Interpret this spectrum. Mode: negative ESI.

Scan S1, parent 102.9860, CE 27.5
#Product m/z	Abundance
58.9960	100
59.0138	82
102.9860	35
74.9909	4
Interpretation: C3H3O2S-; most likely C3H4O2S as [M-H]-. No structure assigned.
Annotated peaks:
- 102.9860 C3H3O2S- precursor
- 74.9909 C2H3OS- loss of CO
- 59.0138 C2H3O2- loss of CS
- 58.9960 C2H3S- loss of CO2

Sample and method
Organism listed for the study: Stemona japonica
Acquired on: Q Exactive
Project: Reference metabolome of Stemona japonica, several tissues, redundant spectra removed
